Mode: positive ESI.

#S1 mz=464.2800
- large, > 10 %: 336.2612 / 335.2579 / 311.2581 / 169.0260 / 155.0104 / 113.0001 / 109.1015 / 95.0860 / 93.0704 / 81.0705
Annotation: Likely formula C22H39O7P ([M+NH4]+, ion C22H43NO7P+). Class: Glycerophospholipids. Eluted at 5.2 min.
Ranked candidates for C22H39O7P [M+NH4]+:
CCC=CCC=CCC=CCCCCCCCC(=O)OCC(O)COP(=O)(O)OC (in silico) 0.16
CCC=CCC=CCC=CCCCCCCCC(=O)OC(CO)COP(=O)(O)OC (in silico) 0.03
not listed 0.81
Peaks:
81.0705: C6H9+
93.0704: C7H9+
95.0860: C7H11+
109.1015: C8H13+
113.0001: CH6O4P+
155.0104: C3H8O5P+
169.0260: C4H10O5P+
311.2581: C19H35O3+
335.2579: C21H35O3+

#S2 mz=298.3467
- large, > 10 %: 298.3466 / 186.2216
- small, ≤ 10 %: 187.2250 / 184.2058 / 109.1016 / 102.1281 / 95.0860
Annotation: Ion formula C20H44N+; adduct and structure open. Eluted at 5.2 min.
Peaks:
102.1281: C6H16N+
186.2216: C12H28N+
298.3466: precursor

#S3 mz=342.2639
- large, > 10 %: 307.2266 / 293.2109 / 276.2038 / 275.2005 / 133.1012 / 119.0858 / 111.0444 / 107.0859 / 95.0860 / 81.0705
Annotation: Likely formula C19H32O4 ([M+NH4]+, ion C19H36NO4+). Eluted at 5.2 min.
Peaks:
81.0705: C6H9+
95.0860: C7H11+
107.0859: C8H11+
111.0444: C6H7O2+
119.0858: C9H11+
133.1012: C10H13+
275.2005: C18H27O2+ loss of CH9NO2
293.2109: C18H29O3+ loss of CH7NO
307.2266: C19H31O3+ loss of H2O + NH3

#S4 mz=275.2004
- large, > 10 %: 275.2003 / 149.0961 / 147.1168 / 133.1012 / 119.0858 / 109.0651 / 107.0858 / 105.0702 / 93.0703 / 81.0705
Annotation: Ion formula C18H27O2+; adduct and structure open. Possibly an in-source product of S3. Eluted at 5.2 min.
Peaks:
81.0705: C6H9+
93.0703: C7H9+
105.0702: C8H9+
107.0858: C8H11+
109.0651: C7H9O+
119.0858: C9H11+
133.1012: C10H13+
147.1168: C11H15+
149.0961: C10H13O+
275.2003: precursor

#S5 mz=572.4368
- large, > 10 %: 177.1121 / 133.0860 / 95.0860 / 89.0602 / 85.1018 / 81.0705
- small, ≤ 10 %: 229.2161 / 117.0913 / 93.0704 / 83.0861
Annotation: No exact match. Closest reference: Polidocanol, CCCCCCCCCCCCOCCOCCOCCOCCOCCOCCOCCOCCOCCO ([M+NH4]+ 600.4681), shifted by -28.0313 (-C2H4). So [M+NH4]+ of C28H58O10. Treat the relationship as a lead only. Eluted at 5.2 min.
Peaks:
83.0861: C6H11+
85.1018: C6H13+
89.0602: C4H9O2+
117.0913: C6H13O2+
133.0860: C6H13O3+
177.1121: C8H17O4+
229.2161: C14H29O2+

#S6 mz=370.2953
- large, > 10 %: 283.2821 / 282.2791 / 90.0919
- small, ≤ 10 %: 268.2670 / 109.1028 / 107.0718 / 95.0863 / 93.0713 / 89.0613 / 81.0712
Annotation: Ion formula C21H40NO4+; adduct and structure open. Eluted at 5.2 min.
Peaks:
90.0919: C4H12NO+
95.0863: C7H11+
282.2791: C18H36NO+ loss of C3H4O3

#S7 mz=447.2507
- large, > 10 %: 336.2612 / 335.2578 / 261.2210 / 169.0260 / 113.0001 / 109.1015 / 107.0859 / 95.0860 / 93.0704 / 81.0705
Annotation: Likely formula C22H39O7P ([M+H]+, ion C22H40O7P+). Eluted at 5.2 min.
Ranked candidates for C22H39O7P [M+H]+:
CCC=CCC=CCC=CCCCCCCCC(=O)OCC(O)COP(=O)(O)OC (in silico) 0.11
CCC=CCC=CCC=CCCCCCCCC(=O)OC(CO)COP(=O)(O)OC (in silico) 0.04
not listed 0.85
Peaks:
81.0705: C6H9+
93.0704: C7H9+
95.0860: C7H11+
107.0859: C8H11+
109.1015: C8H13+
113.0001: CH6O4P+
169.0260: C4H10O5P+
261.2210: C18H29O+
335.2578: C21H35O3+

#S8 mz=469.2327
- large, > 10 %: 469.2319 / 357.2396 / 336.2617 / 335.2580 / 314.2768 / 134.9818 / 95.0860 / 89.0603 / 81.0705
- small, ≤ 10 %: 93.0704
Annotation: Likely formula C22H39O7P ([M+Na]+, ion C22H39NaO7P+). Eluted at 5.2 min.
Peaks:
81.0705: C6H9+
89.0603: C4H9O2+
93.0704: C7H9+
95.0860: C7H11+
134.9818: CH5NaO4P+
469.2319: precursor

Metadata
Species: Zea mays
Mass spectrometer: Q-Exactive
Sample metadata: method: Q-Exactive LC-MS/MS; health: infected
Title: 3D-Maize I
Repository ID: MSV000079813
